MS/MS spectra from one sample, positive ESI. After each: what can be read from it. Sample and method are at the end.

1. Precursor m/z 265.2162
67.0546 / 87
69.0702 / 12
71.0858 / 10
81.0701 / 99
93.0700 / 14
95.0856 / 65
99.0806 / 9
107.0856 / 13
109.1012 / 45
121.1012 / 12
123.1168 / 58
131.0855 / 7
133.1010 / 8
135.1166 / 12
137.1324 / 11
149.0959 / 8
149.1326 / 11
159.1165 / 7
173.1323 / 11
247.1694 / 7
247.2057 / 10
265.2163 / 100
Ion formula C17H29O2+; adduct and structure open. RT 269 s.
Fragment ions: 67.0546: C5H7+ loss of C12H22O2; 69.0702: C5H9+ loss of C12H20O2; 71.0858: C5H11+ loss of C12H18O2; 81.0701: C6H9+ loss of C11H20O2; 93.0700: C7H9+ loss of C10H20O2; 95.0856: C7H11+ loss of C10H18O2; 99.0806: C6H11O+ loss of C11H18O; 107.0856: C8H11+ loss of C9H18O2; 109.1012: C8H13+ loss of C9H16O2; 121.1012: C9H13+ loss of C8H16O2; 123.1168: C9H15+ loss of C8H14O2; 131.0855: C10H11+ loss of C7H18O2; 133.1010: C10H13+ loss of C7H16O2; 135.1166: C10H15+ loss of C7H14O2; 137.1324: C10H17+ loss of C7H12O2; 149.0959: C10H13O+ loss of C7H16O; 149.1326: C11H17+ loss of C6H12O2; 247.2057: C17H27O+ loss of H2O; 265.2163: C17H29O2+ precursor

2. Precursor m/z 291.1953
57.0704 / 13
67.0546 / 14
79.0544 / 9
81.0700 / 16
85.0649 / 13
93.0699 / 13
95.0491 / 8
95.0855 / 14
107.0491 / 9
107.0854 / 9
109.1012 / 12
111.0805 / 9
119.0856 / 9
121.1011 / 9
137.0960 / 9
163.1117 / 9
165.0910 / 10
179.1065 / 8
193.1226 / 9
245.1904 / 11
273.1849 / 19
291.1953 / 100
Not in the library, but it fragments like FA 18:4 offset by +13.9793 = +O -H2. Ion C18H27O3+, neutral C18H26O3. Suggests CH2 oxidized to a carbonyl. The scaffold is a hypothesis. RT 282 s.
Fragment ions: 57.0704: C4H9+; 67.0546: C5H7+; 79.0544: C6H7+; 81.0700: C6H9+; 85.0649: C5H9O+; 93.0699: C7H9+ loss of C11H18O3; 95.0491: C6H7O+ loss of C12H20O2; 95.0855: C7H11+ loss of C11H16O3; 107.0491: C7H7O+ loss of C11H20O2; 107.0854: C8H11+ loss of C10H16O3; 109.1012: C8H13+ loss of C10H14O3; 111.0805: C7H11O+ loss of C11H16O2; 119.0856: C9H11+ loss of C9H16O3; 121.1011: C9H13+ loss of C9H14O3; 137.0960: C9H13O+ loss of C9H14O2; 163.1117: C11H15O+ loss of C7H12O2; 165.0910: C10H13O2+ loss of C8H14O; 179.1065: C11H15O2+ loss of C7H12O; 193.1226: C12H17O2+ loss of C6H10O; 273.1849: C18H25O2+ loss of H2O; 291.1953: C18H27O3+ precursor

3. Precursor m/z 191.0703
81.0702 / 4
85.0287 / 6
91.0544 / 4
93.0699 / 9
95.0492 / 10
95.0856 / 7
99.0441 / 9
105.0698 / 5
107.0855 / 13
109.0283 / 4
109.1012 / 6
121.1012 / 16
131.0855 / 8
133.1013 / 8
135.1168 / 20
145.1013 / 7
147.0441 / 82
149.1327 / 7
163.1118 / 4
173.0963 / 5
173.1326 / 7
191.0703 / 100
Ion formula C11H11O3+; adduct and structure open. RT 279 s.
Fragment ions: 85.0287: C4H5O2+ loss of C7H6O; 91.0544: C7H7+ loss of C4H4O3; 93.0699: C7H9+ loss of C4H2O3; 95.0492: C6H7O+ loss of C5H4O2; 99.0441: C5H7O2+ loss of C6H4O; 105.0698: C8H9+ loss of C3H2O3; 107.0855: C8H11+ loss of C3O3; 109.0283: C6H5O2+ loss of C5H6O; 147.0441: C9H7O2+ loss of C2H4O; 191.0703: C11H11O3+ precursor

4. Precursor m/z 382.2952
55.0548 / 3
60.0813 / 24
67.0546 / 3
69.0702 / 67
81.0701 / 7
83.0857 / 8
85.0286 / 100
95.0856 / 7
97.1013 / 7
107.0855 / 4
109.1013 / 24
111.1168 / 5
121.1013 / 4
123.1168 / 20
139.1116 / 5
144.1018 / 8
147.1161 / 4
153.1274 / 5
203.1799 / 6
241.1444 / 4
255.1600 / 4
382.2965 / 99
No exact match. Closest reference: CAR 18:2 ([M+H]+ 424.3421), shifted by -42.0470 (-C3H6). So [M+H]+ of C22H39NO4. Probably C3H6 fewer (shorter chain); the site is not known. The scaffold is a hypothesis. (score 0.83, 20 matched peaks). RT 276 s.
Fragment ions: 55.0548: C4H7+; 60.0813: C3H10N+; 67.0546: C5H7+; 69.0702: C5H9+; 81.0701: C6H9+; 83.0857: C6H11+; 85.0286: C4H5O2+; 95.0856: C7H11+; 97.1013: C7H13+; 109.1013: C8H13+; 111.1168: C8H15+; 121.1013: C9H13+; 123.1168: C9H15+; 144.1018: C7H14NO2+; 147.1161: C11H15+; 203.1799: C15H23+ loss of C7H17NO4; 382.2965: C22H40NO4+ precursor

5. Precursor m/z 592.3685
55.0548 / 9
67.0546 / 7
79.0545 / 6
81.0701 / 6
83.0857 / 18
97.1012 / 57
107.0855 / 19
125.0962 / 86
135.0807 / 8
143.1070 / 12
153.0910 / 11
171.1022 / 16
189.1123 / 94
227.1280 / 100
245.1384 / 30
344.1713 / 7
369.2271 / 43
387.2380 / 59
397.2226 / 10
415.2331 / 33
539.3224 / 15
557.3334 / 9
Likely formula C29H50O11 ([M+NH4]+, ion C29H54NO11+). RT 279 s.
Fragment ions: 55.0548: C4H7+; 67.0546: C5H7+; 79.0545: C6H7+; 81.0701: C6H9+; 83.0857: C6H11+; 97.1012: C7H13+; 107.0855: C8H11+; 125.0962: C8H13O+; 135.0807: C9H11O+; 143.1070: C8H15O2+; 153.0910: C9H13O2+; 171.1022: C9H15O3+; 189.1123: C9H17O4+; 227.1280: C12H19O4+; 245.1384: C12H21O5+; 344.1713: C16H26NO7+; 369.2271: C20H33O6+; 387.2380: C20H35O7+; 415.2331: C21H35O8+ loss of C8H19NO3; 539.3224: C29H47O9+ loss of 2 H2O + NH3; 557.3334: C29H49O10+ loss of H2O + NH3

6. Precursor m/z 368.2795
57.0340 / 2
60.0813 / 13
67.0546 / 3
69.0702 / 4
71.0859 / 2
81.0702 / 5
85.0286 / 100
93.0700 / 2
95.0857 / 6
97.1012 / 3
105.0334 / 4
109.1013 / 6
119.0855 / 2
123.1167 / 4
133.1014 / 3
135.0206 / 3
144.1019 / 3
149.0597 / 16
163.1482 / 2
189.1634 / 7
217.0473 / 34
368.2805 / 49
Fragments are those of a acylcarnitine. Mass fits CAR 14:2, C21H37NO4, as [M+H]+. RT 275 s.
Fragment ions: 60.0813: C3H10N+; 81.0702: C6H9+; 85.0286: C4H5O2+; 95.0857: C7H11+; 105.0334: C7H5O+; 109.1013: C8H13+; 123.1167: C9H15+; 149.0597: C9H9O2+; 189.1634: C14H21+ loss of C7H17NO4; 368.2805: C21H38NO4+ precursor

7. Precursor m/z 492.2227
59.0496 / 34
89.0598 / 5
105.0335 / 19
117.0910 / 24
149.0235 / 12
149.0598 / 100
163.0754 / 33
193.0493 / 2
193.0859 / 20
Likely formula C25H30O9 ([M+NH4]+, ion C25H34NO9+). Likely class: Benzene and substituted derivatives. RT 276 s.
Fragment ions: 59.0496: C3H7O+; 89.0598: C4H9O2+; 105.0335: C7H5O+; 117.0910: C6H13O2+; 149.0235: C8H5O3+; 149.0598: C9H9O2+; 163.0754: C10H11O2+; 193.0859: C11H13O3+

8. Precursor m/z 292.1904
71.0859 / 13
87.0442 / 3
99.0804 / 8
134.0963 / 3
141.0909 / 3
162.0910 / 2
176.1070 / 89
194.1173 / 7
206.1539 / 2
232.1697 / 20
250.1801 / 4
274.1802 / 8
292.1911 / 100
Best ion formula, uncertain: C17H26NO3+. RT 280 s.
Fragment ions: 71.0859: C5H11+; 99.0804: C6H11O+ loss of C11H15NO2; 176.1070: C11H14NO+ loss of C6H12O2; 194.1173: C11H16NO2+ loss of C6H10O; 232.1697: C15H22NO+ loss of C2H4O2; 250.1801: C15H24NO2+ loss of C2H2O; 274.1802: C17H24NO2+ loss of H2O; 292.1911: C17H26NO3+ precursor

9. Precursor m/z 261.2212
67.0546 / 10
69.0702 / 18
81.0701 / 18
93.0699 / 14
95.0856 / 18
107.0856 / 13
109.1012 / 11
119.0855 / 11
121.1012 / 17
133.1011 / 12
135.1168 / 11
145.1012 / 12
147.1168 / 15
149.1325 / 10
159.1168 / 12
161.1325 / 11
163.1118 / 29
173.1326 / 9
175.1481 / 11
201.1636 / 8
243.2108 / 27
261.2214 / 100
Ion formula C18H29O+; adduct and structure open. RT 267 s.
Fragment ions: 67.0546: C5H7+ loss of C13H22O; 69.0702: C5H9+ loss of C13H20O; 81.0701: C6H9+ loss of C12H20O; 93.0699: C7H9+ loss of C11H20O; 95.0856: C7H11+ loss of C11H18O; 107.0856: C8H11+ loss of C10H18O; 109.1012: C8H13+ loss of C10H16O; 119.0855: C9H11+ loss of C9H18O; 121.1012: C9H13+ loss of C9H16O; 133.1011: C10H13+ loss of C8H16O; 135.1168: C10H15+ loss of C8H14O; 145.1012: C11H13+ loss of C7H16O; 147.1168: C11H15+ loss of C7H14O; 149.1325: C11H17+ loss of C7H12O; 159.1168: C12H15+ loss of C6H14O; 161.1325: C12H17+ loss of C6H12O; 163.1118: C11H15O+ loss of C7H14; 173.1326: C13H17+ loss of C5H12O; 175.1481: C13H19+ loss of C5H10O; 201.1636: C15H21+ loss of C3H8O; 243.2108: C18H27+ loss of H2O; 261.2214: C18H29O+ precursor

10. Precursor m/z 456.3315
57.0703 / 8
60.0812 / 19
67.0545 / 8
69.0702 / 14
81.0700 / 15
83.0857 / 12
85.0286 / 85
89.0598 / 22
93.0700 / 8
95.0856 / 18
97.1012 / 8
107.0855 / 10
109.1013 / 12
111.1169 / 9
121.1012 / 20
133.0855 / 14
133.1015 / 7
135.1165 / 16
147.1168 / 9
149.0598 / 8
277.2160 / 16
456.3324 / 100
Lipid: CAR 18:2;O2 (C25H45NO6, [M+H]+). The places of the oxygens and of any double bond are not determined. RT 271 s.
Fragment ions: 57.0703: C4H9+; 60.0812: C3H10N+; 67.0545: C5H7+; 69.0702: C5H9+; 81.0700: C6H9+; 83.0857: C6H11+; 85.0286: C4H5O2+; 93.0700: C7H9+; 95.0856: C7H11+; 97.1012: C7H13+; 107.0855: C8H11+; 109.1013: C8H13+; 111.1169: C8H15+; 121.1012: C9H13+; 133.1015: C10H13+; 135.1165: C10H15+; 147.1168: C11H15+; 149.0598: C9H9O2+; 277.2160: C18H29O2+ loss of C7H17NO4; 456.3324: C25H46NO6+ precursor

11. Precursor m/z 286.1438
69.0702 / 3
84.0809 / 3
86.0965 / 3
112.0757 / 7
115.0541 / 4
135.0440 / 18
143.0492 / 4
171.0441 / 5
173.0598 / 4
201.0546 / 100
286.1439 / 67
Piperine, C17H19NO3, [M+H]+, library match (level 2). SMILES C1CCCN(C(=O)C=CC=Cc2ccc3c(c2)OCO3)C1. (Alkaloids and derivatives). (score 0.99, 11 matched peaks). RT 273 s.
Fragment ions: 84.0809: C5H10N+ tetrahydropyridinium (piperidine type); 86.0965: C5H12N+ from *N1CCCCC1; 112.0757: C6H10NO+ from *C(=O)N1CCCCC1; 115.0541: C9H7+ loss of C8H13NO3; 135.0440: C8H7O2+ loss of C9H13NO; 143.0492: C10H7O+ loss of C7H13NO2; 171.0441: C11H7O2+ loss of C6H13NO; 173.0598: C11H9O2+ from *C=CC=Cc1ccc2c(c1)OCO2; 201.0546: C12H9O3+ from *C(=O)C=CC=Cc1ccc2c(c1)OCO2; 286.1439: C17H20NO3+ precursor

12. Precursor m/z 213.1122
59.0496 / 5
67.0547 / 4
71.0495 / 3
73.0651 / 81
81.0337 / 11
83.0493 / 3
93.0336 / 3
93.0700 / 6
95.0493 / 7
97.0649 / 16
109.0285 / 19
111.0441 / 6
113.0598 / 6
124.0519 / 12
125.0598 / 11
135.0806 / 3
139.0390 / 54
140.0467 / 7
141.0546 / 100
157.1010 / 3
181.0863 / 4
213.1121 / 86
Ion formula C11H17O4+; adduct and structure open. RT 278 s.
Fragment ions: 59.0496: C3H7O+ loss of C8H10O3; 67.0547: C5H7+ loss of C6H10O4; 73.0651: C4H9O+ loss of C7H8O3; 81.0337: C5H5O+ loss of C6H12O3; 93.0700: C7H9+ loss of C4H8O4; 95.0493: C6H7O+ loss of C5H10O3; 97.0649: C6H9O+ loss of C5H8O3; 109.0285: C6H5O2+ loss of C5H12O2; 111.0441: C6H7O2+ loss of C5H10O2; 113.0598: C6H9O2+ loss of C5H8O2; 124.0519: C7H8O2+•; 125.0598: C7H9O2+ loss of C4H8O2; 139.0390: C7H7O3+ loss of C4H10O; 141.0546: C7H9O3+ loss of C4H8O; 213.1121: C11H17O4+ precursor

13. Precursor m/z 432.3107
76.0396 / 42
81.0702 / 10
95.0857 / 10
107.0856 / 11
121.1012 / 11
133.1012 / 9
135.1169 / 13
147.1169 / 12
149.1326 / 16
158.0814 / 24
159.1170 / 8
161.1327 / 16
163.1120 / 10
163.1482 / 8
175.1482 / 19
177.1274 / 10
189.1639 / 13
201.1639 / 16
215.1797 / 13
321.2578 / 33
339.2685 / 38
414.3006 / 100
Level 2: Glycoursodeoxycholic acid | C26H43NO5 | [M+H-H2O]+ | CC(CCC(=O)NCC(=O)O)C1CCC2C3C(O)CC4CC(O)CCC4(C)C3CCC12C. Belongs to Lipids and lipid-like molecules / Steroids and steroid derivatives. RT 261 s.
Fragment ions: 76.0396: C2H6NO2+; 81.0702: C6H9+; 95.0857: C7H11+; 107.0856: C8H11+; 121.1012: C9H13+; 133.1012: C10H13+; 135.1169: C10H15+; 147.1169: C11H15+; 149.1326: C11H17+; 158.0814: C7H12NO3+ from *C(C)CCC(=O)NCC(=O)O; 159.1170: C12H15+; 161.1327: C12H17+; 163.1120: C11H15O+; 163.1482: C12H19+; 175.1482: C13H19+; 177.1274: C12H17O+; 189.1639: C14H21+; 201.1639: C15H21+; 215.1797: C16H23+; 321.2578: C24H33+ loss of C2H9NO4; 339.2685: C24H35O+ loss of C2H7NO3; 414.3006: C26H40NO3+ loss of H2O

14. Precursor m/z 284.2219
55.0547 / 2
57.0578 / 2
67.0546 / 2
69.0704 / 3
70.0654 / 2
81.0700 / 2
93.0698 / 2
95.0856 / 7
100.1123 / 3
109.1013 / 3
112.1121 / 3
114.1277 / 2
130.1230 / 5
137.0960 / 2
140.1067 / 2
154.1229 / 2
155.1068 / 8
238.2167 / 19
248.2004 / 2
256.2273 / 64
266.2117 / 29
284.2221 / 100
Ion formula C16H30NO3+; adduct and structure open. RT 276 s.
Fragment ions: 69.0704: C5H9+; 95.0856: C7H11+ loss of C9H19NO3; 100.1123: C6H14N+ loss of C10H16O3; 109.1013: C8H13+ loss of C8H17NO3; 112.1121: C7H14N+ loss of C9H16O3; 130.1230: C7H16NO+ loss of C9H14O2; 155.1068: C9H15O2+ loss of C7H15NO; 238.2167: C15H28NO+ loss of CH2O2; 256.2273: C15H30NO2+ loss of CO; 266.2117: C16H28NO2+ loss of H2O; 284.2221: C16H30NO3+ precursor

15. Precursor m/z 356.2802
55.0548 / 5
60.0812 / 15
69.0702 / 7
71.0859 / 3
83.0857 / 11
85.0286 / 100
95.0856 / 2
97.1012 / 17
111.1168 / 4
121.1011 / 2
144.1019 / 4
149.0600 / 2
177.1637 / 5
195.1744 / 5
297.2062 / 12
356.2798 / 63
Lipid: CAR 13:1 (C20H37NO4, [M+H]+). RT 277 s.
Fragment ions: 55.0548: C4H7+; 60.0812: C3H10N+; 69.0702: C5H9+; 83.0857: C6H11+; 85.0286: C4H5O2+; 97.1012: C7H13+; 177.1637: C13H21+ loss of C7H17NO4; 195.1744: C13H23O+ loss of C7H15NO3; 297.2062: C17H29O4+ loss of C3H9N; 356.2798: C20H38NO4+ precursor

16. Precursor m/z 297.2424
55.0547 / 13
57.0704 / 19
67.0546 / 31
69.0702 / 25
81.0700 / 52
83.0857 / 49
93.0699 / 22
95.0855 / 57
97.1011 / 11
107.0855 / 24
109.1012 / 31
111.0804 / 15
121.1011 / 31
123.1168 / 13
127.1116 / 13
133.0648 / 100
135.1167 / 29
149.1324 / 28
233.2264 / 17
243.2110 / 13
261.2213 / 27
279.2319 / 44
Ion formula C18H33O3+; adduct and structure open. RT 269 s.
Fragment ions: 55.0547: C4H7+; 57.0704: C4H9+; 67.0546: C5H7+; 69.0702: C5H9+; 81.0700: C6H9+; 83.0857: C6H11+; 93.0699: C7H9+; 95.0855: C7H11+; 97.1011: C7H13+; 107.0855: C8H11+ loss of C10H22O3; 109.1012: C8H13+ loss of C10H20O3; 111.0804: C7H11O+ loss of C11H22O2; 121.1011: C9H13+ loss of C9H20O3; 123.1168: C9H15+ loss of C9H18O3; 127.1116: C8H15O+ loss of C10H18O2; 133.0648: C9H9O+ loss of C9H24O2; 135.1167: C10H15+ loss of C8H18O3; 149.1324: C11H17+ loss of C7H16O3; 233.2264: C17H29+ loss of CH2O2 + H2O; 243.2110: C18H27+ loss of 3 H2O; 261.2213: C18H29O+ loss of 2 H2O; 279.2319: C18H31O2+ loss of H2O

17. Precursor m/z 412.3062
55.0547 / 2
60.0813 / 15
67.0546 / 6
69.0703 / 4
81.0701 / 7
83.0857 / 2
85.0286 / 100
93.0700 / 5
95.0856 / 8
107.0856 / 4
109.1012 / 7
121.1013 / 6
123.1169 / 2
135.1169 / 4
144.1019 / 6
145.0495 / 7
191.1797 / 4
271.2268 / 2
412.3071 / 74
acylcarnitine; CAR 16:2;O; C23H41NO5; [M+H]+. RT 270 s.
Fragment ions: 60.0813: C3H10N+; 67.0546: C5H7+; 69.0703: C5H9+; 81.0701: C6H9+; 85.0286: C4H5O2+; 93.0700: C7H9+; 95.0856: C7H11+; 109.1012: C8H13+; 121.1013: C9H13+; 144.1019: C7H14NO2+; 145.0495: C6H9O4+; 191.1797: C14H23+; 412.3071: C23H42NO5+ precursor

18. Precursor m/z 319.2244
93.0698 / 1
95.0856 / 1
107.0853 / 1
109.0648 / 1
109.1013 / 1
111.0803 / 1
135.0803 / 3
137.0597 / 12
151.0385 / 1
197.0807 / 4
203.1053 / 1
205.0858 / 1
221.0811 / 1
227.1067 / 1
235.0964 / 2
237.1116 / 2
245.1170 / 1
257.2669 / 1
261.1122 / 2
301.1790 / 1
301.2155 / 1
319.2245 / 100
Ion formula C18H32NaO3+; adduct and structure open. Another ion of the same compound would help confirm this. RT 266 s.
Fragment ions: 93.0698: C7H9+; 95.0856: C7H11+; 107.0853: C8H11+; 109.0648: C7H9O+; 109.1013: C8H13+; 111.0803: C7H11O+; 135.0803: C9H11O+ loss of C9H21NaO2; 137.0597: C8H9O2+ loss of C10H23NaO; 319.2245: C18H32NaO3+ precursor

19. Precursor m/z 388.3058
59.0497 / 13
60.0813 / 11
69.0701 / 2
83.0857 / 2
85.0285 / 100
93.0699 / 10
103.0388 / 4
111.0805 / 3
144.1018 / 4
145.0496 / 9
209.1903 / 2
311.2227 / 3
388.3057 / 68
Lipid: CAR 14:0;O (C21H41NO5, [M+H]+). RT 274 s.
Fragment ions: 59.0497: C3H7O+; 60.0813: C3H10N+; 85.0285: C4H5O2+; 93.0699: C7H9+; 103.0388: C4H7O3+; 145.0496: C6H9O4+; 388.3057: C21H42NO5+ precursor

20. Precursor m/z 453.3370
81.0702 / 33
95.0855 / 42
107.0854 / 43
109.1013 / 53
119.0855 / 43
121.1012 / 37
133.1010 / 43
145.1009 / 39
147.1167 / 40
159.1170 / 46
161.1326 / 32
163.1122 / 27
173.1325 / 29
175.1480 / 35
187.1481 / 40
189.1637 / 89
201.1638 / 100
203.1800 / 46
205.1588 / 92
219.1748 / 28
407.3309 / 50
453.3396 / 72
Ion formula C30H45O3+; adduct and structure open. Likely class: Prenol lipids. RT 268 s.
Fragment ions: 81.0702: C6H9+; 95.0855: C7H11+; 107.0854: C8H11+; 109.1013: C8H13+; 119.0855: C9H11+; 121.1012: C9H13+; 133.1010: C10H13+; 145.1009: C11H13+; 147.1167: C11H15+; 159.1170: C12H15+; 161.1326: C12H17+; 163.1122: C11H15O+; 173.1325: C13H17+; 175.1480: C13H19+; 187.1481: C14H19+; 189.1637: C14H21+; 201.1638: C15H21+; 203.1800: C15H23+; 205.1588: C14H21O+; 219.1748: C15H23O+; 407.3309: C29H43O+ loss of CH2O2; 453.3396: C30H45O3+ precursor

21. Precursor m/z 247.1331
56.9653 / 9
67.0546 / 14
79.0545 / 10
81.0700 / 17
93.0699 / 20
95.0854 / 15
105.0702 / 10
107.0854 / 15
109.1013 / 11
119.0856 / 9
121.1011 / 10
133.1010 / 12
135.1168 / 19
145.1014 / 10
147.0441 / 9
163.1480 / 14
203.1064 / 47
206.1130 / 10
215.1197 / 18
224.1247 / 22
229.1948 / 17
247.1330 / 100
Ion formula C15H19O3+; adduct and structure open. RT 272 s.
Fragment ions: 67.0546: C5H7+ loss of C10H12O3; 79.0545: C6H7+ loss of C9H12O3; 81.0700: C6H9+ loss of C9H10O3; 93.0699: C7H9+ loss of C8H10O3; 95.0854: C7H11+ loss of C8H8O3; 105.0702: C8H9+ loss of C7H10O3; 107.0854: C8H11+ loss of C7H8O3; 109.1013: C8H13+ loss of C7H6O3; 119.0856: C9H11+ loss of C6H8O3; 121.1011: C9H13+ loss of C6H6O3; 133.1010: C10H13+ loss of C5H6O3; 135.1168: C10H15+ loss of C5H4O3; 145.1014: C11H13+ loss of C4H6O3; 147.0441: C9H7O2+ loss of C6H12O; 163.1480: C12H19+ loss of C3O3; 203.1064: C13H15O2+ loss of C2H4O; 247.1330: C15H19O3+ precursor

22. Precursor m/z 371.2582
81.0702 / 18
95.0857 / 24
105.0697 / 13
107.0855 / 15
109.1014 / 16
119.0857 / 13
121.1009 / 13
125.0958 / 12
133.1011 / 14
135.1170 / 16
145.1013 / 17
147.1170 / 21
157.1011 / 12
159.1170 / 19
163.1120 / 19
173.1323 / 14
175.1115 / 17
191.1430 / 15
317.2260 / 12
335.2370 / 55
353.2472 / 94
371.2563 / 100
Ion formula C24H35O3+; adduct and structure open. Likely class: Steroids and steroid derivatives. RT 281 s.
Fragment ions: 81.0702: C6H9+; 95.0857: C7H11+; 105.0697: C8H9+; 107.0855: C8H11+; 109.1014: C8H13+; 119.0857: C9H11+; 121.1009: C9H13+; 125.0958: C8H13O+; 133.1011: C10H13+; 135.1170: C10H15+; 145.1013: C11H13+; 147.1170: C11H15+; 157.1011: C12H13+; 159.1170: C12H15+; 163.1120: C11H15O+; 173.1323: C13H17+ loss of C11H18O3; 175.1115: C12H15O+ loss of C12H20O2; 191.1430: C13H19O+ loss of C11H16O2; 317.2260: C24H29+ loss of 3 H2O; 335.2370: C24H31O+ loss of 2 H2O; 353.2472: C24H33O2+ loss of H2O; 371.2563: C24H35O3+ precursor

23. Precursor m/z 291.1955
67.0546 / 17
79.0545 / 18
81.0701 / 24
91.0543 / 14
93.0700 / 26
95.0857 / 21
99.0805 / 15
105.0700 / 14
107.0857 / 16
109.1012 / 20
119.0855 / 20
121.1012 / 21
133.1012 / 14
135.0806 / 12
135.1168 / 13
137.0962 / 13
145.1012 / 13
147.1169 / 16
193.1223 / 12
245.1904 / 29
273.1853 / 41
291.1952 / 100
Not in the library, but it fragments like FA 18:4 offset by +13.9793 = +O -H2. That gives C18H26O3 ([M+H]+). The formula is firmer than the structure. RT 262 s.
Fragment ions: 67.0546: C5H7+; 79.0545: C6H7+; 81.0701: C6H9+; 91.0543: C7H7+; 93.0700: C7H9+ loss of C11H18O3; 95.0857: C7H11+ loss of C11H16O3; 99.0805: C6H11O+ loss of C12H16O2; 105.0700: C8H9+ loss of C10H18O3; 107.0857: C8H11+ loss of C10H16O3; 109.1012: C8H13+ loss of C10H14O3; 119.0855: C9H11+ loss of C9H16O3; 121.1012: C9H13+ loss of C9H14O3; 133.1012: C10H13+ loss of C8H14O3; 135.0806: C9H11O+ loss of C9H16O2; 135.1168: C10H15+ loss of C8H12O3; 137.0962: C9H13O+ loss of C9H14O2; 145.1012: C11H13+ loss of C7H14O3; 147.1169: C11H15+ loss of C7H12O3; 193.1223: C12H17O2+ loss of C6H10O; 273.1853: C18H25O2+ loss of H2O; 291.1952: C18H27O3+ precursor

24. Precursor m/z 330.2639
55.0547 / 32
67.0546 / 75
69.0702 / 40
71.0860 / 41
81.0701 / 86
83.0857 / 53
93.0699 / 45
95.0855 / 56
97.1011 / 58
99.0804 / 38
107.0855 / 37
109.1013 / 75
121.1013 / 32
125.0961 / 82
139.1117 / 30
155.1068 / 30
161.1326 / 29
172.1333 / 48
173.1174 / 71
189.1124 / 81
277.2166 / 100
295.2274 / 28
Ion formula C18H36NO4+; adduct and structure open. RT 284 s.
Fragment ions: 55.0547: C4H7+; 67.0546: C5H7+; 69.0702: C5H9+; 71.0860: C5H11+; 81.0701: C6H9+; 83.0857: C6H11+; 93.0699: C7H9+; 95.0855: C7H11+; 97.1011: C7H13+; 99.0804: C6H11O+; 107.0855: C8H11+; 109.1013: C8H13+; 121.1013: C9H13+; 125.0961: C8H13O+; 139.1117: C9H15O+ loss of C9H21NO3; 155.1068: C9H15O2+ loss of C9H21NO2; 161.1326: C12H17+ loss of C6H19NO4; 172.1333: C9H18NO2+ loss of C9H18O2; 173.1174: C9H17O3+ loss of C9H19NO; 189.1124: C9H17O4+ loss of C9H19N; 277.2166: C18H29O2+ loss of 2 H2O + NH3; 295.2274: C18H31O3+ loss of H2O + NH3

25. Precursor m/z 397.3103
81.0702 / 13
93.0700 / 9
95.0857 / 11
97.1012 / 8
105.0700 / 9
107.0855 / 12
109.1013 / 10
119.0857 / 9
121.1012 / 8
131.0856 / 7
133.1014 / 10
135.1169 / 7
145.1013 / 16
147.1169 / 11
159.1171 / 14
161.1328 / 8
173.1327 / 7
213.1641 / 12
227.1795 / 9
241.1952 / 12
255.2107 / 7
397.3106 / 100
Ion formula C27H41O2+; adduct and structure open. Likely class: Steroids and steroid derivatives. RT 263 s.
Fragment ions: 81.0702: C6H9+; 93.0700: C7H9+; 95.0857: C7H11+; 97.1012: C7H13+; 105.0700: C8H9+; 107.0855: C8H11+; 109.1013: C8H13+; 119.0857: C9H11+; 121.1012: C9H13+; 131.0856: C10H11+; 133.1014: C10H13+; 135.1169: C10H15+; 145.1013: C11H13+; 147.1169: C11H15+; 159.1171: C12H15+; 161.1328: C12H17+; 173.1327: C13H17+; 213.1641: C16H21+ loss of C11H20O2; 227.1795: C17H23+ loss of C10H18O2; 241.1952: C18H25+ loss of C9H16O2; 255.2107: C19H27+ loss of C8H14O2; 397.3106: C27H41O2+ precursor
Possible structures (probability): 3beta,7alpha-Dihydroxy-5-cholestenoate, CC(CCCC(C)C1CCC2C3C(O)C=C4CC(O)CCC4(C)C3CCC12C)C(=O)O as [M+H-2H2O]+, p=0.22; CC(CCCC(C)C1CCC2C3C=CC4=CC(O)CCC4(C)C3CCC12C)C(=O)O as [M+H-H2O]+, p=0.04; 3beta,4beta-dihydroxycholest-5-en-26-oate, CC(CCCC(C)C1CCC2C3CC=C4C(O)C(O)CCC4(C)C3CCC12C)C(=O)O as [M+H-2H2O]+, p=0.04; other, p=0.70

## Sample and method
Organism or sample type: Homo sapiens
MS platform: Q Exactive
Sample metadata: time: day 20; method: C18 reverse phase, positive ESI, Q Exactive; material: feces swab; extract: ethanol-water (9:1); clinical group: Staphylococcus aureus device infection; treatment: bacteriophage therapy with antibiotics
Study: Bacteriophage
MassIVE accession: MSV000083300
